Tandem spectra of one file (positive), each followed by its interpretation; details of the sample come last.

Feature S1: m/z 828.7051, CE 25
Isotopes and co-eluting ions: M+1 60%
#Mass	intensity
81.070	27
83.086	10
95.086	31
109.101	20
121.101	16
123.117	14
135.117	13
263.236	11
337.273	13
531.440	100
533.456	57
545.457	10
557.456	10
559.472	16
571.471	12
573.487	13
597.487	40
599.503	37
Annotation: Peaks explained: 597.487 C39H65O4+, 533.456 C34H61O4+, 531.440 C34H59O4+. Lipid: TG 49:5 (C52H90O6, [M+NH4]+). Only the total of carbons and double bonds is known. Eluted at 903 s.

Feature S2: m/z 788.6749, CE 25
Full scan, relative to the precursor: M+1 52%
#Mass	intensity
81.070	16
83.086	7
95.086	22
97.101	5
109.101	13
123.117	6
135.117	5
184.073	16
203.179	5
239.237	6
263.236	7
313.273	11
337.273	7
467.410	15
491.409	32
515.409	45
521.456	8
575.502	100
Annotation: [M+NH4]+ of TG 46:4, C49H86O6 (rule-based lipid annotation). Eluted at 900 s.

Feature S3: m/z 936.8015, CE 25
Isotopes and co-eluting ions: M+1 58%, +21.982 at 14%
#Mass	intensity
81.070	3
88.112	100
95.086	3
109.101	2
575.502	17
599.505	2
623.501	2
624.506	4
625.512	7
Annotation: Not annotated. Eluted at 901 s.

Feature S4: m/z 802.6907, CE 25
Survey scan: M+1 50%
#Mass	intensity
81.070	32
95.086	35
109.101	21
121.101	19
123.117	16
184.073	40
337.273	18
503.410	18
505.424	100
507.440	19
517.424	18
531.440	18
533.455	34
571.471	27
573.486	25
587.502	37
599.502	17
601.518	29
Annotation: Fragment formulas: 601.518 C39H69O4+, 571.471 C37H63O4+, 533.455 C34H61O4+, 505.424 C32H57O4+, 95.086 C7H11+, 81.070 C6H9+. Level 3: TG 47:4 | C50H88O6 | [M+NH4]+. Eluted at 901 s.

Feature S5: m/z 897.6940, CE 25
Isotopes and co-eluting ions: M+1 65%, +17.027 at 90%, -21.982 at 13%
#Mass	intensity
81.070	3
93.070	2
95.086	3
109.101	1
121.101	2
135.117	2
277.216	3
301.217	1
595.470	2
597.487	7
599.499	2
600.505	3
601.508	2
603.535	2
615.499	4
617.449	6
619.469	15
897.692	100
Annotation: Ion C57H94NaO6+, likely [M+Na]+ of C57H94O6; structure open. Class: Glycerolipids. Eluted at 901 s.

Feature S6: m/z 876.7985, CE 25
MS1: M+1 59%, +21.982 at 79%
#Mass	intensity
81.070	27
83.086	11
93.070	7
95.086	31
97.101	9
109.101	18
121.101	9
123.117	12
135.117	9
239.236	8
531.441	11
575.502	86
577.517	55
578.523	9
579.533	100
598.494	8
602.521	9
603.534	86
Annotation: triacylglycerol; TG 52:2; C55H102O6; [M+NH4]+. Only the total of carbons and double bonds is known. Eluted at 900 s.

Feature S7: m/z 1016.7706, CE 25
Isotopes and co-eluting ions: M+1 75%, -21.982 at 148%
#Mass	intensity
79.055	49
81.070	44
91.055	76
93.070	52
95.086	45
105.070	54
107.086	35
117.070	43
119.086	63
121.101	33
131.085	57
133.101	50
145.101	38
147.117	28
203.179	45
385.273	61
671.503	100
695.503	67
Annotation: Ion C67H102NO6+, likely [M+NH4]+ of C67H98O6; structure open. Class: Glycerolipids. Eluted at 900 s.

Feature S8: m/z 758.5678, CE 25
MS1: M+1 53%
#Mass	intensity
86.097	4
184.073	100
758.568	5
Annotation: [M+H]+ of PC 34:2, C42H80NO8P. Eluted at 902 s.

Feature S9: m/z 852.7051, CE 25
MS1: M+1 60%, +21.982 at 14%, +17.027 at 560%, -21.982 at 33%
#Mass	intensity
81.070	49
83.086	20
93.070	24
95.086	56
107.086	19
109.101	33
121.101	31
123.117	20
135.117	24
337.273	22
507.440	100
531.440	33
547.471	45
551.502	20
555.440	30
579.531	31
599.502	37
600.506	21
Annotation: [M+NH4]+ of TG 51:7, C54H90O6 (rule-based lipid annotation). Sum composition; the individual chains are not resolved. Eluted at 901 s.

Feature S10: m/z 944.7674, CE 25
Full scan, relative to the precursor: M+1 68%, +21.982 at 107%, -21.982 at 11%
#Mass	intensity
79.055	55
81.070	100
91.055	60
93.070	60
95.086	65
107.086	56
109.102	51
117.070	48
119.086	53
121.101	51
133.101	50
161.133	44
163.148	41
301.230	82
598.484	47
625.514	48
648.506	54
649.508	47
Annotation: Ion formula C61H102NO6+; adduct and structure open. Class: Glycerolipids. Eluted at 899 s.

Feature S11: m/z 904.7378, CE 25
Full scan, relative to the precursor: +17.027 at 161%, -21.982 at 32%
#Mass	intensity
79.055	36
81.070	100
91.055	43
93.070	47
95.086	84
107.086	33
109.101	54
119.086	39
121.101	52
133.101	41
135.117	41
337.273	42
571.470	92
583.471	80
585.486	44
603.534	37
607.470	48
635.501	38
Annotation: [M+NH4]+ of TG 55:9, C58H94O6 (rule-based lipid annotation). Eluted at 900 s.

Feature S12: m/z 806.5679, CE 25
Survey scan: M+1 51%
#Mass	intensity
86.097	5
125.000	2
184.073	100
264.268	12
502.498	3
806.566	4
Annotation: Main product ions: 264.268 C18H34N+, 184.073 C5H15NO4P+, 86.097 C5H12N+. [M+H]+ of PC 38:6, C46H80NO8P (rule-based lipid annotation). Sum composition; the individual chains are not resolved. Eluted at 901 s.

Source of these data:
Organism: Mus musculus
Mass spectrometer: Thermo Q Exactive Plus Orbitrap
Genotype: wild type
Treatment: 24 h fasting, no NAC
Material: liver
Method: positive mode, reversed phase C18
Run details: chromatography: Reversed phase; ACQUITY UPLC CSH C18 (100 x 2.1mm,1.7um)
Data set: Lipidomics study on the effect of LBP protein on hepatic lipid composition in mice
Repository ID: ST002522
